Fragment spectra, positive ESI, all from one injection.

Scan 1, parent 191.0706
strong (>30%): 159.0444 [C10H7O2+ loss of CH4O] 191.0706 [C11H11O3+ (precursor)]
medium (5-30%): 103.0547 [C8H7+ loss of C3H4O3] 119.0860 [C9H11+ loss of C2O3] 131.0495 [C9H7O+ loss of C2H4O2]
weak (<5%): 79.0550 [C6H7+ loss of C5H4O3] 95.0498 [C6H7O+ loss of C5H4O2] 149.9616
Which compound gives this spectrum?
Composition C11H11O3+; not identified further. Retention 23 s.

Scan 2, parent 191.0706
strong (>30%): 159.0443 [C10H7O2+ loss of CH4O] 191.0704 [C11H11O3+ (precursor)]
medium (5-30%): 95.0498 [C6H7O+ loss of C5H4O2] 119.0857 [C9H11+ loss of C2O3] 131.0494 [C9H7O+ loss of C2H4O2]
weak (<5%): 103.0547 [C8H7+ loss of C3H4O3] 149.9617
What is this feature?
Composition C11H11O3+; not identified further. Retention 28 s.

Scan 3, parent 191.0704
strong (>30%): 118.0867 159.0443 [C10H7O2+ loss of CH4O] 191.0704 [C11H11O3+ (precursor)]
medium (5-30%): 103.0547 [C8H7+ loss of C3H4O3] 119.0857 [C9H11+ loss of C2O3] 131.0494 [C9H7O+ loss of C2H4O2] 167.9992 186.0097
weak (<5%): 173.0300
What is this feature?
Composition C11H11O3+; not identified further. Retention 35 s.

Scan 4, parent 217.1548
strong (>30%): 158.0814 [C7H12NO3+ loss of C3H9N] 217.1549 [C10H21N2O3+ (precursor)]
medium (5-30%): 112.0761 [C6H10NO+ loss of C4H11NO2] 116.0711 [C5H10NO2+ loss of C5H11NO]
weak (<5%): 88.0764 [C4H10NO+ loss of C6H11NO2] 106.0503 [C3H8NO3+ loss of C7H13N] 140.0707 [C7H10NO2+ loss of C3H11NO]
What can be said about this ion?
Composition C10H21N2O3+; not identified further. Likely class: Carboxylic acids and derivatives. Retention 43 s.

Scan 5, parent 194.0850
strong (>30%): 102.0555 [C4H8NO2+ loss of C3H8OS] 130.0865 [C6H12NO2+ loss of CH4OS]
medium (5-30%): 84.0815 [C5H10N+ loss of C2H6O3S] 149.0268 [C5H9O3S+ loss of C2H7N] 194.0847 [C7H16NO3S+ (precursor)]
weak (<5%): 135.0441
What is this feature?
C7H16NO3S+; most likely C7H15NO3S as [M+H]+. No structure assigned. Likely class: Carboxylic acids and derivatives. Retention 43 s.
Candidates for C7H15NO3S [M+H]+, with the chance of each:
CCNC(CCS(C)=O)C(=O)O (in silico), p=0.19
none of these, p=0.81

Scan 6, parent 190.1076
strong (>30%): 85.0291 [C4H5O2+ loss of C4H11NO2] 190.1077 [C8H16NO4+ (precursor)]
medium (5-30%): 131.0342 [C5H7O4+ loss of C3H9N]
weak (<5%): 103.0394 [C4H7O3+ loss of C4H9NO] 131.0705 [C6H11O3+ loss of C2H5NO] 175.0393
What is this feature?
Composition C8H16NO4+; not identified further. Retention 44 s.

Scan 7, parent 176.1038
strong (>30%): 113.0714 [C5H9N2O+ loss of CH5NO2] 159.0766 [C6H11N2O3+ loss of NH3]
medium (5-30%): 114.0554 [C5H8NO2+ loss of CH6N2O] 115.0871 [C5H11N2O+ loss of CH3NO2] 116.0711 [C5H10NO2+ (*CCCC(N)C(=O)O)] 117.0550
weak (<5%): 85.0292
What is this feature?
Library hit: Citrulline; C6H13N3O3; [M+H]+; N=C(O)NCCCC(N)C(=O)O. Compound class: Organic acids and derivatives / Carboxylic acids and derivatives. Retention 44 s.

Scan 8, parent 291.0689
strong (>30%): 129.0161 [C3H6NaO4+ loss of C6H10O5] 185.0423 [C6H10NaO5+ loss of C3H6O4] 291.0689 [C9H16NaO9+ (precursor)]
weak (<5%): 85.0290 [C4H5O2+]
Which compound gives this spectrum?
C9H16NaO9+; most likely C9H16O9 as [M+Na]+. No structure assigned. Retention 45 s.
Candidates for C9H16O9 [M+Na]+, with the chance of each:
2-(beta-mannosyl)-glyceric acid, O=C(O)C(CO)OC1OC(CO)C(O)C(O)C1O, p=0.16
beta-mannosylglycerate, O=C(OC1OC(CO)C(O)C(O)C1O)C(O)CO, p=0.04
none of these, p=0.80

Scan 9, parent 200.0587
strong (>30%): 138.0222 [C3H8NO3S+ loss of C2H6O2] 182.0484 [C5H12NO4S+ loss of H2O] 200.0590 [C5H14NO5S+ (precursor)]
medium (5-30%): 108.0119 [C2H6NO2S+ loss of C3H8O3] 120.0118 [C3H6NO2S+ loss of C2H8O3] 128.9512 135.9456 152.0378 [C4H10NO3S+ loss of CH4O2] 158.9615 164.0378 [C5H10NO3S+ loss of 2 H2O]
Identity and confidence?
C5H14NO5S+; most likely C5H13NO5S as [M+H]+. No structure assigned. Likely class: Organic sulfonic acids and derivatives. Retention 45 s.
Candidates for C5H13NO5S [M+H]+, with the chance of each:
2-[[(2R)-1,1-dihydroxypropan-2-yl]amino]ethanesulfonic acid, CC(NCCS(=O)(=O)O)C(O)O, p=0.12
2-(2,3-dihydroxypropylamino)ethanesulfonic acid, O=S(=O)(O)CCNCC(O)CO, p=0.03
none of these, p=0.85

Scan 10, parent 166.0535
strong (>30%): 108.0119 [C2H6NO2S+ loss of C3H6O] 166.0534 [C5H12NO3S+ (precursor)]
medium (5-30%): 84.0816 [C5H10N+ loss of H2O3S] 88.9533 100.1128 102.0551 [C4H8NO2+ loss of CH4OS] 121.0654 142.9671 143.0024 148.0763
What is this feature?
C5H12NO3S+; most likely C5H11NO3S as [M+H]+. No structure assigned. Retention 45 s.

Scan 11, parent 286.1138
strong (>30%): 85.0291 [C4H5O2+] 127.0394 [C6H7O3+ loss of C3H13NO6] 145.0498 [C6H9O4+ loss of C3H11NO5] 163.0604 [C6H11O5+ loss of C3H9NO4]
medium (5-30%): 91.0396 [C3H7O3+ loss of C6H13NO6] 97.0290 [C5H5O2+ loss of C4H15NO7]
weak (<5%): 87.0448 [C4H7O2+ loss of C5H13NO7] 109.0289 [C6H5O2+ loss of C3H15NO7] 180.0871 [C6H14NO5+ loss of C3H6O4]
What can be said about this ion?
C9H20NO9+; most likely C9H16O9 as [M+NH4]+. No structure assigned. Retention 46 s.

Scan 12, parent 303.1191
strong (>30%): 303.1197 [C12H19N2O7+ (precursor)]
medium (5-30%): 200.1159 244.1057 [C10H16N2O5+•] 288.0957 [C11H16N2O7+•]
weak (<5%): 84.0450 [C4H6NO+] 151.0867 [C8H11N2O+ loss of C4H8O6] 186.1003 241.0816 244.1421 258.1088
Identity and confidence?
C12H19N2O7+; most likely C12H18N2O7 as [M+H]+. No structure assigned. Likely class: Carboxylic acids and derivatives. Retention 47 s.
Candidates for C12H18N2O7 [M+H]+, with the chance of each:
Mycosporine-2-glycine, COC1=C(NCC(=O)O)CC(O)(CO)CC1=NCC(=O)O, p=0.35
CNC1=C(OC)C(=NC(C(=O)O)C(=O)O)CC(O)(CO)C1 (in silico), p=0.05
CCN=C1CC(O)(C(=O)O)C(O)C(NCC(=O)O)=C1OC (in silico), p=0.03
none of these, p=0.57

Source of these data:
Organism: Stachytarpheta cayennensis
Acquired on: Q Exactive
Latitude and longitude as deposited: 21.64 N, 158.07 W
Method: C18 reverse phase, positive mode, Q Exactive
Extract: methanol-water (4:1)
Material: plant
Study: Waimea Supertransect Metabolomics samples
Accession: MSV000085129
